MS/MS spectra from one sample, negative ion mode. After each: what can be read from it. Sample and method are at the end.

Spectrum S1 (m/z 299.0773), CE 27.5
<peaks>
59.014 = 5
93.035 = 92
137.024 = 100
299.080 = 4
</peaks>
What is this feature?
Ion C13H15O8-, likely [M-H]- of C13H16O8; structure open. Class: Organooxygen compounds. Estimated probability 0.99.
Possible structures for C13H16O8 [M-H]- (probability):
  Benzoic acid + 1O, O-Hex, O=C(O)c1ccc(OC2OC(CO)C(O)C(O)C2O)cc1: 15%
  not listed: 85%
Peak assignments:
  m/z 299.080 C13H15O8- precursor
  m/z 137.024 C7H5O3-
  m/z 93.035 C6H5O-
  m/z 59.014 C2H3O2-

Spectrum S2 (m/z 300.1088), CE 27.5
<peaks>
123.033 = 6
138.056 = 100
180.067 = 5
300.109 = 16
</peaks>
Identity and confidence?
The ion is C13H18NO7-. Estimated probability 1.00.
Peak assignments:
  m/z 300.109 C13H18NO7- precursor
  m/z 180.067 C9H10NO3-
  m/z 138.056 C7H8NO2-

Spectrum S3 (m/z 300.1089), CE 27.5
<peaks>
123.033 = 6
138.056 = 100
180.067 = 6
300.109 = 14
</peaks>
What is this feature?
The ion is C13H18NO7-. Estimated probability 1.00.
Peak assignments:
  m/z 300.109 C13H18NO7- precursor
  m/z 180.067 C9H10NO3-
  m/z 138.056 C7H8NO2-

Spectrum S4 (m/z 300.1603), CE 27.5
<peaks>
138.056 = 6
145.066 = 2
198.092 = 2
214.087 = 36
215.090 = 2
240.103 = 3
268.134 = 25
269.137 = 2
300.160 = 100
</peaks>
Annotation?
Putatively Spirotetramat BYI08330-enol (C18H23NO3, [M-H]-): COC1CCC2(CC1)NC(=O)C(c1cc(C)ccc1C)=C2O The spectrum does not separate it from COC1CCC2(CC1)NC(=O)C(c1cc(C)ccc1C)C2=O. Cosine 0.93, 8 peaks.
Peak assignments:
  m/z 300.160 C18H22NO3- precursor
  m/z 268.134 C17H18NO2-
  m/z 240.103 C15H14NO2-
  m/z 214.087 C13H12NO2-
  m/z 198.092 C13H12NO-
  m/z 145.066 C10H9O-

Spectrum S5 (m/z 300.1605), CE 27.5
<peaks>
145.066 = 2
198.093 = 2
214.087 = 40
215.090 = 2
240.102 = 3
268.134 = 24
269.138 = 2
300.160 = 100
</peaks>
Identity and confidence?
Putatively Spirotetramat BYI08330-enol (C18H23NO3, [M-H]-): COC1CCC2(CC1)NC(=O)C(c1cc(C)ccc1C)=C2O Could also be COC1CCC2(CC1)NC(=O)C(c1cc(C)ccc1C)C2=O. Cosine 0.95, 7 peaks.
Peak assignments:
  m/z 300.160 C18H22NO3- precursor
  m/z 214.087 C13H12NO2-
  m/z 198.093 C13H12NO-
  m/z 145.066 C10H9O-

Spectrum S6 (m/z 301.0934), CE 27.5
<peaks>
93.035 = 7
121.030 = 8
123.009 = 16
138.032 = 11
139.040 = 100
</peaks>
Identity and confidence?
Ion C13H17O8-, likely [M-H]- of C13H18O8; structure open. Class: Organooxygen compounds. Estimated probability 0.97.
Possible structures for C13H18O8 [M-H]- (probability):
  Calleryanin, OCc1ccc(OC2OC(CO)C(O)C(O)C2O)c(O)c1: 7%
  OCc1ccc(O)c(OC2OC(CO)C(O)C(O)C2O)c1 (in silico): 3%
  not listed: 90%
Peak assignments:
  m/z 139.040 C7H7O3-
  m/z 138.032 C7H6O3-•
  m/z 121.030 C7H5O2-
  m/z 93.035 C6H5O-

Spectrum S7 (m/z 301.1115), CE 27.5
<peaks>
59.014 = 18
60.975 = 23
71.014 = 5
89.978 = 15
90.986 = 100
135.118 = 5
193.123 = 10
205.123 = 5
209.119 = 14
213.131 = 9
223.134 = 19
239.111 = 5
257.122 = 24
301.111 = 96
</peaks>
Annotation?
Ion C14H21O5S-, likely [M-H]- of C14H22O5S; structure open. Estimated probability 0.79.
Peak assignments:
  m/z 301.111 C14H21O5S- precursor
  m/z 257.122 C13H21O3S-
  m/z 239.111 C13H19O2S-
  m/z 223.134 C13H19O3-
  m/z 209.119 C12H17O3-
  m/z 205.123 C13H17O2-
  m/z 193.123 C12H17O2-
  m/z 135.118 C10H15-
  m/z 90.986 C2H3O2S-
  m/z 71.014 C3H3O2-
  m/z 60.975 CHOS-
  m/z 59.014 C2H3O2-

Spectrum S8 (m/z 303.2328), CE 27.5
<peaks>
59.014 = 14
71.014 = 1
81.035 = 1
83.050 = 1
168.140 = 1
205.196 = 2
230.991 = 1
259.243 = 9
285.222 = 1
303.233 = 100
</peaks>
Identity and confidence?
The ion is C20H31O2-. Class: Fatty Acyls. Estimated probability 1.00.
Peak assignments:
  m/z 303.233 C20H31O2- precursor
  m/z 205.196 C15H25-
  m/z 83.050 C5H7O-
  m/z 81.035 C5H5O-
  m/z 71.014 C3H3O2-
  m/z 59.014 C2H3O2-

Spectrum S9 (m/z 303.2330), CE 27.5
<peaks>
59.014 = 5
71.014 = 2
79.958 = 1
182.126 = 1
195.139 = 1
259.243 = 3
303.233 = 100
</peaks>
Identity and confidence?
The ion is C20H31O2-. Estimated probability 0.98.
Peak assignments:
  m/z 303.233 C20H31O2- precursor
  m/z 195.139 C12H19O2-
  m/z 71.014 C3H3O2-
  m/z 59.014 C2H3O2-

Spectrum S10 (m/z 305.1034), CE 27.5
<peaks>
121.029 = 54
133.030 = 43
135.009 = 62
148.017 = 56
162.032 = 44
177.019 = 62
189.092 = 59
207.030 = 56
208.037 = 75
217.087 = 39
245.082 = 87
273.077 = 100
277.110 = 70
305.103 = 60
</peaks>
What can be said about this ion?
The ion is C16H17O6-. Estimated probability 1.00.
Peak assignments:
  m/z 305.103 C16H17O6- precursor
  m/z 273.077 C15H13O5-
  m/z 245.082 C14H13O4-
  m/z 217.087 C13H13O3-
  m/z 208.037 C10H8O5-•
  m/z 207.030 C10H7O5-
  m/z 189.092 C12H13O2-
  m/z 177.019 C9H5O4-
  m/z 162.032 C9H6O3-•
  m/z 133.030 C8H5O2-
  m/z 121.029 C7H5O2-

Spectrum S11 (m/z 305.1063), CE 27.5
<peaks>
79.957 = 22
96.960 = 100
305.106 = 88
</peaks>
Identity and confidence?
Ion C13H21O6S-, likely [M-H]- of C13H22O6S; structure open. Estimated probability 0.98.
Peak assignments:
  m/z 305.106 C13H21O6S- precursor
  m/z 96.960 HO4S-

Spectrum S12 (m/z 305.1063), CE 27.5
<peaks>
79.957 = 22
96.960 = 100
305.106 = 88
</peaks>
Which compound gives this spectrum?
Ion C13H21O6S-, likely [M-H]- of C13H22O6S; structure open. Estimated probability 0.98.
Peak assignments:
  m/z 305.106 C13H21O6S- precursor
  m/z 96.960 HO4S-

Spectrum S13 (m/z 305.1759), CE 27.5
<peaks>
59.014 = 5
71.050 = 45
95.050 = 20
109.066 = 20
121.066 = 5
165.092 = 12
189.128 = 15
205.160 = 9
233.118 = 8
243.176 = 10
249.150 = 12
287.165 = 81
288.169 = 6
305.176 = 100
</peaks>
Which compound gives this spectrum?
Ion C18H25O4-, likely [M-H]- of C18H26O4; structure open. Estimated probability 0.99.
Possible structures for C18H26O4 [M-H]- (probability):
  CCC(O)C=CC1C(=O)C=CC1CC=CCCCCC(=O)O: 9%
  CCC(=O)C=CC1=C(CCCCCCCC(=O)O)C(=O)CC1 (in silico): 5%
  not listed: 86%
Peak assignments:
  m/z 305.176 C18H25O4- precursor
  m/z 287.165 C18H23O3-
  m/z 249.150 C15H21O3-
  m/z 243.176 C17H23O-
  m/z 233.118 C14H17O3-
  m/z 205.160 C14H21O-
  m/z 189.128 C13H17O-
  m/z 165.092 C10H13O2-
  m/z 121.066 C8H9O-
  m/z 109.066 C7H9O-
  m/z 95.050 C6H7O-
  m/z 71.050 C4H7O-
  m/z 59.014 C2H3O2-

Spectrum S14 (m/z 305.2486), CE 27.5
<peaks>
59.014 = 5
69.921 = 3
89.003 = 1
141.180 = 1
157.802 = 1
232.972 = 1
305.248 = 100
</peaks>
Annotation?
Ion C20H33O2-, likely [M-H]- of C20H34O2; structure open. Estimated probability 0.96.
Peak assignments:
  m/z 305.248 C20H33O2- precursor
  m/z 59.014 C2H3O2-

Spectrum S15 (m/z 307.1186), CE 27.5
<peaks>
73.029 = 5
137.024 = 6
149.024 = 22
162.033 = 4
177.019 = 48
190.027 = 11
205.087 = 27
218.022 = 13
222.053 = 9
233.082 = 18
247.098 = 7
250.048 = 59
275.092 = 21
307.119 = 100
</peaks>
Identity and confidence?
The ion is C16H19O6-. Estimated probability 1.00.
Peak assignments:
  m/z 307.119 C16H19O6- precursor
  m/z 275.092 C15H15O5-
  m/z 250.048 C12H10O6-•
  m/z 247.098 C14H15O4-
  m/z 233.082 C13H13O4-
  m/z 222.053 C11H10O5-•
  m/z 218.022 C11H6O5-•
  m/z 205.087 C12H13O3-
  m/z 190.027 C10H6O4-•
  m/z 177.019 C9H5O4-
  m/z 149.024 C8H5O3-
  m/z 137.024 C7H5O3-
  m/z 73.029 C3H5O2-

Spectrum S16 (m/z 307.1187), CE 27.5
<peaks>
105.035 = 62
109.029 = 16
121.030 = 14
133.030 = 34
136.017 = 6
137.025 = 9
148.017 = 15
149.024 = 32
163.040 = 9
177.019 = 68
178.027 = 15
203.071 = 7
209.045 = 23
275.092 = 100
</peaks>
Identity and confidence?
Ion C16H19O6-, likely [M-H]- of C16H20O6; structure open. Estimated probability 0.99.
Peak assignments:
  m/z 275.092 C15H15O5-
  m/z 209.045 C10H9O5-
  m/z 203.071 C12H11O3-
  m/z 178.027 C9H6O4-•
  m/z 177.019 C9H5O4-
  m/z 163.040 C9H7O3-
  m/z 149.024 C8H5O3-
  m/z 137.025 C7H5O3-
  m/z 133.030 C8H5O2-
  m/z 121.030 C7H5O2-
  m/z 109.029 C6H5O2-
  m/z 105.035 C7H5O-

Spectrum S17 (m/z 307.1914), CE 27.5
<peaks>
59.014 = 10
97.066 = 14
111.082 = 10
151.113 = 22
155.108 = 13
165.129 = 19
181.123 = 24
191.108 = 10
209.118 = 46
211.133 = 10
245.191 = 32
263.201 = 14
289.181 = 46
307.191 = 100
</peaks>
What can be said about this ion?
Ion C18H27O4-, likely [M-H]- of C18H28O4; structure open. Estimated probability 0.99.
Peak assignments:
  m/z 307.191 C18H27O4- precursor
  m/z 289.181 C18H25O3-
  m/z 263.201 C17H27O2-
  m/z 245.191 C17H25O-
  m/z 209.118 C12H17O3-
  m/z 191.108 C12H15O2-
  m/z 181.123 C11H17O2-
  m/z 165.129 C11H17O-
  m/z 155.108 C9H15O2-
  m/z 151.113 C10H15O-
  m/z 111.082 C7H11O-
  m/z 97.066 C6H9O-
  m/z 59.014 C2H3O2-

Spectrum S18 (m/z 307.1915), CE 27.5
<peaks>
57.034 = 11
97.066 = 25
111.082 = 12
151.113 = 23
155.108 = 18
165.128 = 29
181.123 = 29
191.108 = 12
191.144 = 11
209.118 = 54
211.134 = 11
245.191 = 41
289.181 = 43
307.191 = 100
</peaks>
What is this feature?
Ion C18H27O4-, likely [M-H]- of C18H28O4; structure open. Estimated probability 1.00.
Peak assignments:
  m/z 307.191 C18H27O4- precursor
  m/z 289.181 C18H25O3-
  m/z 245.191 C17H25O-
  m/z 211.134 C12H19O3-
  m/z 209.118 C12H17O3-
  m/z 191.144 C13H19O-
  m/z 191.108 C12H15O2-
  m/z 181.123 C11H17O2-
  m/z 165.128 C11H17O-
  m/z 155.108 C9H15O2-
  m/z 151.113 C10H15O-
  m/z 111.082 C7H11O-
  m/z 97.066 C6H9O-
  m/z 57.034 C3H5O-

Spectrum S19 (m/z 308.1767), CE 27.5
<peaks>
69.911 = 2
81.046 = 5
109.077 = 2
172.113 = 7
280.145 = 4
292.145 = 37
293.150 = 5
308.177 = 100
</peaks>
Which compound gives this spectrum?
Ion C19H22N3O-, likely [M-H]- of C19H23N3O; structure open. Estimated probability 0.99.
Peak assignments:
  m/z 308.177 C19H22N3O- precursor
  m/z 292.145 C18H18N3O-
  m/z 280.145 C17H18N3O-
  m/z 172.113 C12H14N-
  m/z 109.077 C6H9N2-
  m/z 81.046 C4H5N2-

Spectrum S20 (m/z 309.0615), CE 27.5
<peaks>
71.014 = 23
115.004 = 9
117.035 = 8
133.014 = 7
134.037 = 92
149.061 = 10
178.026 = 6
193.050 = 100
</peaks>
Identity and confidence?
[M-H]- of feruloyl malate (C14H14O8); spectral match. COc1cc(C=CC(=O)OC(CC(=O)O)C(=O)O)ccc1O. Class: Phenylpropanoids and polyketides / Cinnamic acids and derivatives. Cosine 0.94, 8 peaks.
Peak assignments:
  m/z 193.050 C10H9O4-
  m/z 149.061 C9H9O2-
  m/z 134.037 C8H6O2-•
  m/z 133.014 C4H5O5-
  m/z 117.035 C8H5O-
  m/z 115.004 C4H3O4-
  m/z 71.014 C3H3O2-

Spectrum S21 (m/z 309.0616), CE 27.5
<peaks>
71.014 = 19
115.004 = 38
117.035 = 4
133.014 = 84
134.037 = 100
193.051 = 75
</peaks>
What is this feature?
Putatively feruloyl malate (C14H14O8, [M-H]-): COc1cc(C=CC(=O)OC(CC(=O)O)C(=O)O)ccc1O A positional isomer or stereoisomer could give the same spectrum.
Peak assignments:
  m/z 193.051 C10H9O4-
  m/z 134.037 C8H6O2-•
  m/z 133.014 C4H5O5-
  m/z 117.035 C8H5O-
  m/z 115.004 C4H3O4-
  m/z 71.014 C3H3O2-

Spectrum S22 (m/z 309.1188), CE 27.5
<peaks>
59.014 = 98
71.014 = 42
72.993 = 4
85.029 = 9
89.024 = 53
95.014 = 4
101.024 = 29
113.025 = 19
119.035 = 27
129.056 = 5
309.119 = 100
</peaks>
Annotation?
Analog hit: Trehalose | OCC1OC(OC2OC(CO)C(O)C(O)C2O)C(O)C(O)C1O | [M-H]- | delta -31.9898 | -O2. Formula C12H22O9, [M-H]-. Suggests two oxygens fewer.
Peak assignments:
  m/z 309.119 C12H21O9- precursor
  m/z 129.056 C6H9O3-
  m/z 119.035 C4H7O4-
  m/z 113.025 C5H5O3-
  m/z 101.024 C4H5O3-
  m/z 95.014 C5H3O2-
  m/z 89.024 C3H5O3-
  m/z 85.029 C4H5O2-
  m/z 72.993 C2HO3-
  m/z 71.014 C3H3O2-
  m/z 59.014 C2H3O2-

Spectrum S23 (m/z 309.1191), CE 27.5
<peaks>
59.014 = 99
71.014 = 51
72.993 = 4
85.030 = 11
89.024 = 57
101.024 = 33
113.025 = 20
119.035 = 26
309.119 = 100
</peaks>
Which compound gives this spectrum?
Ion C12H21O9-, likely [M-H]- of C12H22O9; structure open. Estimated probability 0.99.
Peak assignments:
  m/z 309.119 C12H21O9- precursor
  m/z 119.035 C4H7O4-
  m/z 113.025 C5H5O3-
  m/z 101.024 C4H5O3-
  m/z 89.024 C3H5O3-
  m/z 85.030 C4H5O2-
  m/z 72.993 C2HO3-
  m/z 71.014 C3H3O2-
  m/z 59.014 C2H3O2-

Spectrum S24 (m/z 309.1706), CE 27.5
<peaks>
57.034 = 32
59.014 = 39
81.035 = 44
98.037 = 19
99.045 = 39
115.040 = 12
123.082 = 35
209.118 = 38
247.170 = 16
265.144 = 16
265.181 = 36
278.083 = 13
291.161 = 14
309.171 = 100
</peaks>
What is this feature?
Ion C17H25O5-, likely [M-H]- of C17H26O5; structure open. Estimated probability 0.99.
Peak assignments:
  m/z 309.171 C17H25O5- precursor
  m/z 291.161 C17H23O4-
  m/z 265.181 C16H25O3-
  m/z 265.144 C15H21O4-
  m/z 247.170 C16H23O2-
  m/z 209.118 C12H17O3-
  m/z 123.082 C8H11O-
  m/z 115.040 C5H7O3-
  m/z 99.045 C5H7O2-
  m/z 81.035 C5H5O-
  m/z 59.014 C2H3O2-
  m/z 57.034 C3H5O-

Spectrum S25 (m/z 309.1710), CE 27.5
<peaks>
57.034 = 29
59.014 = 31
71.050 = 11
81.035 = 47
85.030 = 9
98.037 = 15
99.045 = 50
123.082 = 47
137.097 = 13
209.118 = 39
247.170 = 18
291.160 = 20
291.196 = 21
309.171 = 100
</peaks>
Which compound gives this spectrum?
Ion C17H25O5-, likely [M-H]- of C17H26O5; structure open. Estimated probability 0.99.
Peak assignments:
  m/z 309.171 C17H25O5- precursor
  m/z 291.160 C17H23O4-
  m/z 247.170 C16H23O2-
  m/z 209.118 C12H17O3-
  m/z 137.097 C9H13O-
  m/z 123.082 C8H11O-
  m/z 99.045 C5H7O2-
  m/z 85.030 C4H5O2-
  m/z 81.035 C5H5O-
  m/z 71.050 C4H7O-
  m/z 59.014 C2H3O2-
  m/z 57.034 C3H5O-

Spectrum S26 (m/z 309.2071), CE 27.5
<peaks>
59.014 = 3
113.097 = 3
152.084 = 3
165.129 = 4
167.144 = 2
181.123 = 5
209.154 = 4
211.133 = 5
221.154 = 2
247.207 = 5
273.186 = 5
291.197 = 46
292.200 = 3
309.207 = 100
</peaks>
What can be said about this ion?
The ion is C18H29O4-. Estimated probability 1.00.
Peak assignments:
  m/z 309.207 C18H29O4- precursor
  m/z 291.197 C18H27O3-
  m/z 273.186 C18H25O2-
  m/z 247.207 C17H27O-
  m/z 221.154 C14H21O2-
  m/z 211.133 C12H19O3-
  m/z 209.154 C13H21O2-
  m/z 181.123 C11H17O2-
  m/z 167.144 C11H19O-
  m/z 165.129 C11H17O-
  m/z 113.097 C7H13O-
  m/z 59.014 C2H3O2-

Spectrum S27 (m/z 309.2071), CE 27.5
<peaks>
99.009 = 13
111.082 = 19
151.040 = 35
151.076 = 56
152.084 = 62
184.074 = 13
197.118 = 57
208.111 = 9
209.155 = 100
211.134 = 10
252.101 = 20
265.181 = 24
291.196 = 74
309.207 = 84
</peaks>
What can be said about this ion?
The ion is C18H29O4-. Estimated probability 1.00.
Peak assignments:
  m/z 309.207 C18H29O4- precursor
  m/z 265.181 C16H25O3-
  m/z 211.134 C12H19O3-
  m/z 209.155 C13H21O2-
  m/z 197.118 C11H17O3-
  m/z 184.074 C9H12O4-•
  m/z 152.084 C9H12O2-•
  m/z 151.076 C9H11O2-
  m/z 151.040 C8H7O3-
  m/z 111.082 C7H11O-
  m/z 99.009 C4H3O3-

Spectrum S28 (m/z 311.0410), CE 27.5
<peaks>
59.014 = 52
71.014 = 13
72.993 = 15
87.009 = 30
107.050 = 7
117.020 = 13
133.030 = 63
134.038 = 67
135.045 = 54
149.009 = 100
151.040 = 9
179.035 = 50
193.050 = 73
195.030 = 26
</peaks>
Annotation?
[M-H]- of C13H12O9: caftaric acid, O=C(C=Cc1ccc(O)c(O)c1)OC(C(=O)O)C(O)C(=O)O, or an isomer much like it. Estimated probability 0.93.
Possible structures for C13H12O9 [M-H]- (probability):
  caftaric acid, O=C(C=Cc1ccc(O)c(O)c1)OC(C(=O)O)C(O)C(=O)O: 46%
  O=C(C=Cc1ccc(O)c(O)c1)OC(=O)C(O)C(O)C(=O)O: 12%
  not listed: 42%
Peak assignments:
  m/z 195.030 C9H7O5-
  m/z 193.050 C10H9O4-
  m/z 179.035 C9H7O4-
  m/z 151.040 C8H7O3-
  m/z 149.009 C4H5O6-
  m/z 135.045 C8H7O2-
  m/z 134.038 C8H6O2-•
  m/z 133.030 C8H5O2-
  m/z 117.020 C4H5O4-
  m/z 107.050 C7H7O-
  m/z 87.009 C3H3O3-
  m/z 72.993 C2HO3-
  m/z 71.014 C3H3O2-
  m/z 59.014 C2H3O2-

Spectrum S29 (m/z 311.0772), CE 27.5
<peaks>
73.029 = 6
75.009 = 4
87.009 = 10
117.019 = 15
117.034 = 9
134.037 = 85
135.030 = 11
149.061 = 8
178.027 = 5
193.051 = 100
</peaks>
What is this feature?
Level 3: related to the [M-H]- ion of feruloyl malate, COc1cc(C=CC(=O)OC(CC(=O)O)C(=O)O)ccc1O, with +H2 (+2.0157 Da). Ion C14H15O8-, neutral C14H16O8. Reads as two more hydrogens (a reduced form). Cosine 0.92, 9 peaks.
Peak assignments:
  m/z 193.051 C10H9O4-
  m/z 149.061 C9H9O2-
  m/z 135.030 C4H7O5-
  m/z 134.037 C8H6O2-•
  m/z 117.034 C8H5O-
  m/z 117.019 C4H5O4-
  m/z 75.009 C2H3O3-
  m/z 73.029 C3H5O2-

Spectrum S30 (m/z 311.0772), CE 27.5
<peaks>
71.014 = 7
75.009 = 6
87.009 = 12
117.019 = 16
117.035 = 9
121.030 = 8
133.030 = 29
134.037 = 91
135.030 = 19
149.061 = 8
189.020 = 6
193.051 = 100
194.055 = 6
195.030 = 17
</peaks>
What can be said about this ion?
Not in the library, but it fragments like feruloyl malate (COc1cc(C=CC(=O)OC(CC(=O)O)C(=O)O)ccc1O) offset by +2.0157 = +H2. So [M-H]- of C14H16O8. Probably two more hydrogens (a reduced form); the site is not known. Treat the relationship as a lead only. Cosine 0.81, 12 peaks.
Peak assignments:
  m/z 193.051 C10H9O4-
  m/z 149.061 C9H9O2-
  m/z 135.030 C4H7O5-
  m/z 134.037 C8H6O2-•
  m/z 133.030 C8H5O2-
  m/z 117.035 C8H5O-
  m/z 117.019 C4H5O4-
  m/z 75.009 C2H3O3-
  m/z 71.014 C3H3O2-

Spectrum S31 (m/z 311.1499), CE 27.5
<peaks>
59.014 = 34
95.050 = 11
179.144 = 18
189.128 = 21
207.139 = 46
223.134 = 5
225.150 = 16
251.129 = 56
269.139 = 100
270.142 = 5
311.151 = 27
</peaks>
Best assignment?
The ion is C16H23O6-. Estimated probability 1.00.
Peak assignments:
  m/z 311.151 C16H23O6- precursor
  m/z 269.139 C14H21O5-
  m/z 251.129 C14H19O4-
  m/z 225.150 C13H21O3-
  m/z 223.134 C13H19O3-
  m/z 207.139 C13H19O2-
  m/z 189.128 C13H17O-
  m/z 179.144 C12H19O-
  m/z 95.050 C6H7O-
  m/z 59.014 C2H3O2-

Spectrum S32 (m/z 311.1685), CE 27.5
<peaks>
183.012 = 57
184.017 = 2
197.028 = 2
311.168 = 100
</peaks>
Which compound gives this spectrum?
Ion C17H27O3S-, likely [M-H]- of C17H28O3S; structure open. Class: Benzene and substituted derivatives. Estimated probability 0.99.
Possible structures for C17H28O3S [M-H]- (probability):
  4-undecan-3-ylbenzenesulfonic acid, CCCCCCCCC(CC)c1ccc(S(=O)(=O)O)cc1: 13%
  4-undecan-6-ylbenzenesulfonic acid, CCCCCC(CCCCC)c1ccc(S(=O)(=O)O)cc1: 11%
  C11-LAS, CCCCCCC(CCCC)c1ccc(S(=O)(=O)O)cc1: 7%
  4-undecan-2-ylbenzenesulfonic acid, CCCCCCCCCC(C)c1ccc(S(=O)(=O)O)cc1: 7%
  not listed: 62%
Peak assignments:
  m/z 311.168 C17H27O3S- precursor
  m/z 197.028 C9H9O3S-
  m/z 183.012 C8H7O3S-

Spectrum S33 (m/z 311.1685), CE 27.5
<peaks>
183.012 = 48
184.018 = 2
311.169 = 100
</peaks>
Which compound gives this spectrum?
Ion C17H27O3S-, likely [M-H]- of C17H28O3S; structure open. Estimated probability 0.99.
Possible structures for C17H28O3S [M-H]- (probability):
  4-undecan-3-ylbenzenesulfonic acid, CCCCCCCCC(CC)c1ccc(S(=O)(=O)O)cc1: 13%
  4-undecan-6-ylbenzenesulfonic acid, CCCCCC(CCCCC)c1ccc(S(=O)(=O)O)cc1: 11%
  C11-LAS, CCCCCCC(CCCC)c1ccc(S(=O)(=O)O)cc1: 7%
  4-undecan-2-ylbenzenesulfonic acid, CCCCCCCCCC(C)c1ccc(S(=O)(=O)O)cc1: 7%
  not listed: 62%
Peak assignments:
  m/z 311.169 C17H27O3S- precursor
  m/z 183.012 C8H7O3S-

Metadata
Species named by the depositors: Adiantum capillus-veneris
Instrument: Q Exactive
Study: Reference metabolome of Adiantum capillus-veneris, several tissues, redundant spectra removed
